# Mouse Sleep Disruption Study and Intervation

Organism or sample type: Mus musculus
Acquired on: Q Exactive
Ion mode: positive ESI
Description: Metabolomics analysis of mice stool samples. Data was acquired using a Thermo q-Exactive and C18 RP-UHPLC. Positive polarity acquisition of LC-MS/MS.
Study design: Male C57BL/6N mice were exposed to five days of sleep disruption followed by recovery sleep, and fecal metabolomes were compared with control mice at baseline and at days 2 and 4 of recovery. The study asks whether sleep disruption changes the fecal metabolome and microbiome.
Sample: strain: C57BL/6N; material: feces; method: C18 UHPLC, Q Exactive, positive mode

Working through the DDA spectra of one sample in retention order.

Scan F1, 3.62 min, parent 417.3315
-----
58.0656 | 21 <C3H8N+>
67.0546 | 7 <C5H7+>
69.0702 | 6 <C5H9+>
70.0654 | 100 <C4H8N+>
81.0700 | 15 <C6H9+>
86.0964 | 6 <C5H12N+>
87.0918 | 7 <C4H11N2+>
88.0757 | 8 <C4H10NO+>
93.0699 | 5 <C7H9+>
95.0855 | 15 <C7H11+>
107.0855 | 4 <C8H11+>
109.1011 | 9 <C8H13+>
119.0853 | 5 <C9H11+>
121.1010 | 6 <C9H13+>
126.0912 | 4 <C7H12NO+>
133.1011 | 6 <C10H13+>
135.1168 | 5 <C10H15+>
147.1169 | 4 <C11H15+>
149.1326 | 4 <C11H17+>
161.1323 | 4 <C12H17+>
167.0701 | 20 <C9H11O3+>
181.0495 | 11 <C9H9O4+>
182.1179 | 8 <C10H16NO2+>
191.0700 | 6 <C11H11O3+>
231.2106 | 9
259.2056 | 5
295.2270 | 4
316.2629 | 13 <C21H34NO+ loss of CH11NO4>
334.2735 | 30 <C21H36NO2+ loss of CH9NO3>
335.2767 | 5
363.3014 | 5 <C22H39N2O2+ loss of 3 H2O>
381.3102 | 11 <C22H41N2O3+ loss of 2 H2O>
382.3143 | 5
399.3216 | 68 <C22H43N2O4+ loss of H2O>
400.3253 | 19
417.3326 | 45 <C22H45N2O5+ (precursor)>
-----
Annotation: Ion C22H45N2O5+; neutral C22H44N2O5, RDBE 2; structure open.

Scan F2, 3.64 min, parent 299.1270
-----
107.0492 | 81 <C7H7O+ (*Cc1cccc(O)c1)>
108.0522 | 6
121.0647 | 4 <C8H9O+ loss of C10H10O3>
133.0648 | 100 <C9H9O+ loss of C9H10O3>
134.0681 | 11
145.0649 | 10 <C10H9O+ loss of C8H10O3>
149.0599 | 8 <C9H9O2+ loss of C9H10O2>
159.0805 | 5 <C11H11O+ loss of C7H8O3>
245.0958 | 7 <C18H13O+ loss of 3 H2O>
263.1064 | 19 <C18H15O2+ loss of 2 H2O>
264.1096 | 5
281.1170 | 12 <C18H17O3+ loss of H2O>
-----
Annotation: Enterolactone, C18H18O4, [M+H]+, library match (level 2). SMILES O1CC(Cc2cccc(O)c2)C(Cc2cccc(O)c2)C1=O

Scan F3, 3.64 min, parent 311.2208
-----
67.0546 | 28 <C5H7+>
69.0703 | 20 <C5H9+>
79.0544 | 14 <C6H7+>
81.0701 | 47 <C6H9+>
83.0857 | 12 <C6H11+>
91.0541 | 13 <C7H7+>
93.0699 | 21 <C7H9+>
95.0855 | 39 <C7H11+>
97.1013 | 16 <C7H13+>
105.0700 | 14 <C8H9+>
107.0855 | 20 <C8H11+>
109.1013 | 25 <C8H13+>
119.0858 | 13 <C9H11+ loss of C9H20O4>
121.1013 | 28 <C9H13+ loss of C9H18O4>
123.0441 | 23 <C7H7O2+ loss of C11H24O2>
125.0962 | 10 <C8H13O+ loss of C10H18O3>
131.0856 | 11 <C10H11+ loss of C8H20O4>
133.1011 | 26 <C10H13+ loss of C8H18O4>
135.1166 | 13 <C10H15+ loss of C8H16O4>
139.1118 | 12 <C9H15O+ loss of C9H16O3>
144.0810 | 10
145.0841 | 9
145.1015 | 14 <C11H13+ loss of C7H18O4>
147.1170 | 18 <C11H15+ loss of C7H16O4>
149.0597 | 25 <C9H9O2+ loss of C9H22O2>
149.0964 | 11 <C10H13O+ loss of C8H18O3>
153.0909 | 13 <C9H13O2+ loss of C9H18O2>
163.0753 | 29 <C10H11O2+ loss of C8H20O2>
167.1069 | 15 <C10H15O2+ loss of C8H16O2>
247.2061 | 11 <C17H27O+ loss of CH2O2 + H2O>
257.1899 | 13 <C18H25O+ loss of 3 H2O>
275.1642 | 25
275.2001 | 65 <C18H27O2+ loss of 2 H2O>
276.2040 | 12
293.2107 | 100 <C18H29O3+ loss of H2O>
294.2132 | 23
-----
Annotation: Composition C18H31O4+; not identified further. Estimated probability 1.00.

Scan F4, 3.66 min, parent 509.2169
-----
70.0655 | 4
86.0965 | 4
118.0864 | 8
411.2506 | 100 <C24H36NaO4+ loss of H2O4S>
412.2540 | 28
429.2610 | 52 <C24H38NaO5+ loss of SO3>
430.2638 | 14
455.2917 | 4
-----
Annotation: Composition C24H38NaO8S+; not identified further. Class: Steroids and steroid derivatives. Another ion of the same compound would help confirm this. Estimated probability 0.95.

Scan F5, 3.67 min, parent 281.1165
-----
69.0704 | 5 <C5H9+>
95.0855 | 11 <C7H11+ loss of C11H6O3>
96.0890 | 4
107.0490 | 5 <C7H7O+ loss of C11H10O2>
109.1012 | 12
121.1011 | 6
133.0648 | 100 <C9H9O+ loss of C9H8O2>
134.0683 | 6
149.0603 | 6 <C9H9O2+ loss of C9H8O>
263.1066 | 16 <C18H15O2+ loss of H2O>
281.1131 | 29
-----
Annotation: Composition C18H17O3+; not identified further. Estimated probability 0.98.

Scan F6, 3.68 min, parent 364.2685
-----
57.0704 | 11 <C4H9+>
67.0547 | 11 <C5H7+>
69.0703 | 9 <C5H9+>
70.0655 | 13
72.0811 | 17
81.0700 | 20 <C6H9+>
83.0859 | 9 <C6H11+>
91.0544 | 29 <C7H7+>
93.0699 | 14 <C7H9+>
95.0856 | 21 <C7H11+>
97.1013 | 9 <C7H13+>
107.0855 | 14 <C8H11+>
109.1011 | 18 <C8H13+>
119.0854 | 10 <C9H11+>
121.1011 | 19 <C9H13+>
131.0855 | 11 <C10H11+>
133.1012 | 15 <C10H13+>
135.1170 | 18 <C10H15+>
147.1166 | 10 <C11H15+>
149.0597 | 9 <C9H9O2+>
149.1320 | 9 <C11H17+>
153.0911 | 12 <C9H13O2+>
167.0708 | 21 <C9H11O3+ loss of C9H27NO3>
167.1076 | 8 <C10H15O2+ loss of C8H23NO4>
173.1317 | 8 <C13H17+ loss of C5H21NO6>
177.0543 | 16
257.1894 | 10
265.2154 | 11 <C17H29O2+ loss of CH9NO4>
272.2589 | 10 <C16H34NO2+ loss of C2H4O4>
275.2001 | 70 <C18H27O2+ loss of H11NO4>
276.2036 | 15
293.2106 | 100 <C18H29O3+ loss of H9NO3>
294.2143 | 22
311.2216 | 33 <C18H31O4+ loss of 2 H2O + NH3>
312.2233 | 9
327.2527 | 10
-----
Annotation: Ion C18H38NO6+, likely [M+NH4]+ of C18H34O6; structure open. Estimated probability 0.99.

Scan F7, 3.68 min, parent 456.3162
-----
59.0496 | 75 <C3H7O+>
103.0753 | 14 <C5H11O2+>
117.0910 | 8 <C6H13O2+>
131.0703 | 100 <C6H11O3+>
132.0736 | 6
189.1122 | 5 <C9H17O4+>
-----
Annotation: Ion C21H46NO9+, likely [M+NH4]+ of C21H42O9; structure open. Class: Organooxygen compounds. Estimated probability 0.99.
Structure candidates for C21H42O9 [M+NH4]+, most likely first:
- CC(O)COC(C)COC(C)COC(C)COC(C)COC(C)COC(C)C(=O)O (in silico) 15%
- CC(O)COC(C)COC(C)COC(C)COC(C)COC(C)COCCC(=O)O 5%
- other 80%

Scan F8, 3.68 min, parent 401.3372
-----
55.0547 | 5 <C4H7+>
67.0546 | 7 <C5H7+>
69.0702 | 4 <C5H9+>
70.0655 | 9 <C4H8N+>
72.0811 | 67 <C4H10N+>
73.0651 | 14 <C4H9O+>
73.0844 | 3
79.0544 | 4 <C6H7+>
81.0701 | 12 <C6H9+>
83.0857 | 5 <C6H11+>
86.0965 | 3 <C5H12N+>
89.1074 | 3 <C4H13N2+>
93.0699 | 4 <C7H9+>
95.0856 | 12 <C7H11+>
98.0599 | 5 <C5H8NO+>
107.0855 | 4 <C8H11+>
109.1013 | 5 <C8H13+>
116.0705 | 4 <C5H10NO2+>
119.0855 | 3 <C9H11+>
121.1011 | 6 <C9H13+>
123.1168 | 3 <C9H15+>
133.1010 | 4 <C10H13+>
135.1166 | 4 <C10H15+>
149.1326 | 4 <C11H17+>
231.2109 | 6
259.1440 | 5
267.2313 | 3 <C17H31O2+ loss of C5H14N2O2>
348.2897 | 27 <C22H38NO2+ loss of 2 H2O + NH3>
349.2925 | 7
365.3168 | 18 <C22H41N2O2+ loss of 2 H2O>
366.2989 | 20 <C22H40NO3+ loss of H2O + NH3>
367.3031 | 6
383.3269 | 30 <C22H43N2O3+ loss of H2O>
384.3188 | 9
385.3155 | 4
401.3374 | 100 <C22H45N2O4+ (precursor)>
-----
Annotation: Ion C22H45N2O4+, likely [M+H]+ of C22H44N2O4; structure open. Estimated probability 0.95.

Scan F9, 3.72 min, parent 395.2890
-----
67.0546 | 12 <C5H7+>
70.0655 | 100 <C4H8N+>
71.0689 | 5
72.0811 | 10 <C4H10N+>
79.0544 | 5 <C6H7+>
81.0701 | 14 <C6H9+>
86.0602 | 5 <C4H8NO+>
86.0964 | 5 <C5H12N+>
87.0918 | 15 <C4H11N2+>
88.0758 | 16 <C4H10NO+>
93.0699 | 7 <C7H9+>
95.0857 | 18 <C7H11+>
107.0857 | 8 <C8H11+>
108.0478 | 7
109.1011 | 12 <C8H13+>
119.0855 | 6 <C9H11+>
121.1010 | 6 <C9H13+>
131.0854 | 5 <C10H11+>
133.1014 | 5 <C10H13+>
154.0867 | 6 <C8H12NO2+>
169.0972 | 9 <C8H13N2O2+>
177.0545 | 18 <C10H9O3+>
182.0809 | 5 <C9H12NO3+>
227.1794 | 6
245.1900 | 11 <C17H25O+ loss of C5H14N2O3>
255.1737 | 8
277.2159 | 6 <C18H29O2+ loss of C4H10N2O2>
330.2429 | 21 <C21H32NO2+ loss of CH7NO2>
332.2225 | 7 <C20H30NO3+ loss of C2H9NO>
348.2539 | 12 <C21H34NO3+ loss of CH5NO>
359.2697 | 31 <C22H35N2O2+ loss of 2 H2O>
360.2568 | 6
377.2300 | 12
377.2804 | 46 <C22H37N2O3+ loss of H2O>
378.2835 | 13
395.2908 | 100 <C22H39N2O4+ (precursor)>
-----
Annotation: Composition C22H39N2O4+; not identified further. Estimated probability 0.99.

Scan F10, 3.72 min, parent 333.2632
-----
55.0547 | 8 <C4H7+>
58.0656 | 12
67.0546 | 42 <C5H7+>
69.0702 | 18 <C5H9+>
79.0544 | 9 <C6H7+>
81.0700 | 74 <C6H9+>
83.0856 | 15 <C6H11+>
85.0649 | 7 <C5H9O+>
91.0542 | 41 <C7H7+>
93.0699 | 18 <C7H9+>
95.0855 | 82 <C7H11+>
97.1012 | 13 <C7H13+>
105.0698 | 7 <C8H9+>
107.0855 | 17 <C8H11+>
109.1012 | 49 <C8H13+>
119.0855 | 10 <C9H11+>
121.1011 | 25 <C9H13+>
123.1167 | 30 <C9H15+>
131.0854 | 7 <C10H11+>
133.1011 | 12 <C10H13+>
135.1167 | 21 <C10H15+ loss of C8H22O5>
137.1324 | 14 <C10H17+ loss of C8H20O5>
145.1010 | 8 <C11H13+ loss of C7H24O5>
147.1168 | 15 <C11H15+ loss of C7H22O5>
149.0597 | 8
149.1325 | 11 <C11H17+ loss of C7H20O5>
161.1326 | 14 <C12H17+ loss of C6H20O5>
165.1275 | 7 <C11H17O+ loss of C7H20O4>
173.1325 | 9 <C13H17+ loss of C5H20O5>
242.2113 | 19
243.2104 | 13 <C18H27+ loss of H10O5>
261.2209 | 35 <C18H29O+ loss of H8O4>
262.2242 | 9
279.2313 | 100 <C18H31O2+ loss of 3 H2O>
280.2347 | 22
297.2417 | 10 <C18H33O3+ loss of 2 H2O>
-----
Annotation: Ion C18H37O5+, likely [M+H]+ of C18H36O5; structure open. Class: Fatty Acyls. Estimated probability 0.96.
Structure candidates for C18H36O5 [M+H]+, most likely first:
- CCCCCC(O)C(O)CC(O)CCCCCCCCC(=O)O (in silico) 5%
- 9,10,13-trihydroxystearic acid, CCCCCC(O)CCC(O)C(O)CCCCCCCC(=O)O 4%
- 9,12,13-trihydroxyoctadecanoic acid, CCCCCC(O)C(O)CCC(O)CCCCCCCC(=O)O (in silico) 3%
- other 88%

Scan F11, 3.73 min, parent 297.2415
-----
55.0547 | 8 <C4H7+>
67.0546 | 37 <C5H7+>
69.0702 | 18 <C5H9+>
79.0545 | 10 <C6H7+>
81.0700 | 67 <C6H9+>
83.0855 | 10 <C6H11+>
85.0648 | 6 <C5H9O+>
93.0699 | 17 <C7H9+>
95.0855 | 73 <C7H11+>
96.0889 | 6
97.0648 | 6 <C6H9O+>
97.1013 | 12 <C7H13+>
105.0699 | 6 <C8H9+ loss of C10H24O3>
107.0855 | 16 <C8H11+ loss of C10H22O3>
109.1012 | 42 <C8H13+ loss of C10H20O3>
119.0854 | 8 <C9H11+ loss of C9H22O3>
121.1012 | 24 <C9H13+ loss of C9H20O3>
123.1168 | 25 <C9H15+ loss of C9H18O3>
133.1011 | 11 <C10H13+ loss of C8H20O3>
135.1166 | 20 <C10H15+ loss of C8H18O3>
137.1324 | 12 <C10H17+ loss of C8H16O3>
139.1121 | 6 <C9H15O+ loss of C9H18O2>
145.1011 | 6 <C11H13+ loss of C7H20O3>
147.1167 | 14 <C11H15+ loss of C7H18O3>
149.1328 | 10 <C11H17+ loss of C7H16O3>
159.1171 | 6 <C12H15+ loss of C6H18O3>
161.1323 | 13 <C12H17+ loss of C6H16O3>
173.1324 | 10
187.1481 | 6
232.9282 | 9
243.2104 | 13 <C18H27+ loss of 3 H2O>
261.2209 | 34 <C18H29O+ loss of 2 H2O>
262.2247 | 9
279.2314 | 100 <C18H31O2+ loss of H2O>
280.2348 | 22
297.2414 | 15 <C18H33O3+ (precursor)>
-----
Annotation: Composition C18H33O3+; not identified further. Estimated probability 1.00.

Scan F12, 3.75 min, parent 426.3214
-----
81.0701 | 5 <C6H9+>
86.0966 | 6
95.0855 | 5 <C7H11+>
107.0855 | 5 <C8H11+>
119.0852 | 4 <C9H11+>
133.1009 | 4 <C10H13+>
145.0285 | 7 <C9H5O2+>
145.1011 | 6 <C11H13+>
147.0441 | 16 <C9H7O2+>
147.1167 | 5 <C11H15+>
159.1169 | 7 <C12H15+>
161.1324 | 4 <C12H17+>
177.0547 | 20 <C10H9O3+>
199.1482 | 5 <C15H19+>
213.1639 | 7 <C16H21+>
245.1538 | 7
337.2529 | 8 <C24H33O+ loss of H11NO4>
353.2483 | 4
355.2633 | 100 <C24H35O2+ loss of H9NO3>
356.2668 | 29
372.2611 | 5
373.2739 | 43 <C24H37O3+ loss of 2 H2O + NH3>
374.2766 | 14
-----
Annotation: Composition C24H44NO5+; not identified further. Class: Steroids and steroid derivatives. Estimated probability 1.00.

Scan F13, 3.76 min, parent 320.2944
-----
58.0656 | 15 <C3H8N+>
91.0542 | 45 <C7H7+>
92.0575 | 4
228.2322 | 24 <C14H30NO+ loss of C7H8>
229.2356 | 4
320.2945 | 100 <C21H38NO+ (precursor)>
-----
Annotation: Ion C21H38NO+, likely [M]+ of C21H38NO; structure open. Class: Benzene and substituted derivatives. Estimated probability 0.95.
Structure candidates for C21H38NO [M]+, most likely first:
- benzyl-(12-hydroxydodecyl)-dimethylazanium, C[N+](C)(CCCCCCCCCCCCO)Cc1ccccc1 48%
- benzyl-(2-hydroxydodecyl)-dimethylazanium, CCCCCCCCCCC(O)C[N+](C)(C)Cc1ccccc1 12%
- benzyl-(11-hydroxydodecyl)-dimethylazanium, CC(O)CCCCCCCCCC[N+](C)(C)Cc1ccccc1 10%
- other 30%

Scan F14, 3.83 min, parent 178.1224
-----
58.0656 | 18 <C3H8N+ loss of C8H8O>
91.0542 | 11 <C7H7+ loss of C4H9NO>
117.0333 | 2
119.0492 | 44 <C8H7O+ loss of C3H9N>
120.0526 | 4
145.0284 | 7
178.1226 | 100 <C11H16NO+ (precursor)>
-----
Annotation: Composition C11H16NO+; not identified further. Estimated probability 1.00.
Structure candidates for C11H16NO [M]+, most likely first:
- (3-formylphenyl)methyl-trimethylazanium, C[N+](C)(C)Cc1cccc(C=O)c1 34%
- (2-formylphenyl)methyl-trimethylazanium, C[N+](C)(C)Cc1ccccc1C=O 27%
- trimethyl(phenacyl)azanium, C[N+](C)(C)CC(=O)c1ccccc1 16%
- (4-formylphenyl)methyl-trimethylazanium, C[N+](C)(C)Cc1ccc(C=O)cc1 4%
- other 19%

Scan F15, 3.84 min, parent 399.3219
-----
58.0656 | 21 <C3H8N+>
67.0546 | 10 <C5H7+>
70.0655 | 100 <C4H8N+>
71.0687 | 5
72.0811 | 5 <C4H10N+>
81.0701 | 15 <C6H9+>
86.0602 | 5 <C4H8NO+>
87.0918 | 6 <C4H11N2+>
88.0757 | 10 <C4H10NO+>
93.0699 | 5 <C7H9+>
95.0855 | 18 <C7H11+>
107.0856 | 6 <C8H11+>
109.1012 | 10 <C8H13+>
121.1011 | 7 <C9H13+>
123.1167 | 5 <C9H15+>
126.0914 | 6 <C7H12NO+>
133.1012 | 4 <C10H13+>
135.1168 | 7 <C10H15+>
149.1323 | 4 <C11H17+>
154.0862 | 5 <C8H12NO2+>
231.2108 | 8
316.2629 | 13 <C21H34NO+ loss of CH9NO3>
334.2737 | 13 <C21H36NO2+ loss of CH7NO2>
363.3009 | 70 <C22H39N2O2+ loss of 2 H2O>
364.3060 | 19
381.3115 | 30 <C22H41N2O3+ loss of H2O>
382.3156 | 8
399.3200 | 5 <C22H43N2O4+ (precursor)>
-----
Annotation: Ion C22H43N2O4+, likely [M+H]+ of C22H42N2O4; structure open. Estimated probability 0.92.

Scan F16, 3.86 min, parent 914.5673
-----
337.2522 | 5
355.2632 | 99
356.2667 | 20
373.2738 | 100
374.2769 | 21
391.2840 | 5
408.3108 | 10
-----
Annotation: No confident match or formula.

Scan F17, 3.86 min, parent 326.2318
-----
79.0544 | 4 <C6H7+>
81.0700 | 5 <C6H9+>
83.0493 | 6 <C5H7O+>
86.0965 | 100 <C5H12N+>
87.0998 | 6
93.0699 | 12 <C7H9+>
95.0855 | 4 <C7H11+>
107.0855 | 8 <C8H11+>
128.1070 | 7 <C7H14NO+ loss of C11H18O3>
132.1019 | 75 <C6H14NO2+ loss of C12H18O2>
133.1006 | 13 <C10H13+ loss of C8H19NO4>
135.1167 | 16 <C10H15+ loss of C8H17NO4>
149.1325 | 10 <C11H17+ loss of C7H15NO4>
159.1169 | 6
177.1273 | 14 <C12H17O+ loss of C6H15NO3>
262.2162 | 8 <C17H28NO+ loss of CH2O2 + H2O>
280.2267 | 5 <C17H30NO2+ loss of CH2O2>
308.2209 | 9 <C18H30NO3+ loss of H2O>
326.2325 | 10 <C18H32NO4+ (precursor)>
-----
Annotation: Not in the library, but it fragments like JA-L-Ile (CCC=CCC1C(=O)CCC1CC(=O)NC(C(=O)O)C(C)CC) offset by +2.0157 = +H2. (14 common, 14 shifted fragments) Formula C18H31NO4, [M+H]+. The formula is firmer than the structure.

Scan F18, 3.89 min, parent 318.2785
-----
58.0656 | 17 <C3H8N+>
91.0542 | 49 <C7H7+>
92.0575 | 3
226.2166 | 28 <C14H28NO+ loss of C7H8>
227.2202 | 4
318.2788 | 100 <C21H36NO+ (precursor)>
-----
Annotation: Ion C21H36NO+, likely [M]+ of C21H36NO; structure open. Class: Benzene and substituted derivatives. Estimated probability 0.94.
Structure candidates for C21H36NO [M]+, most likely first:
- CC(=O)CCCCCCCCCC[N+](C)(C)Cc1ccccc1 (in silico) 23%
- other 77%
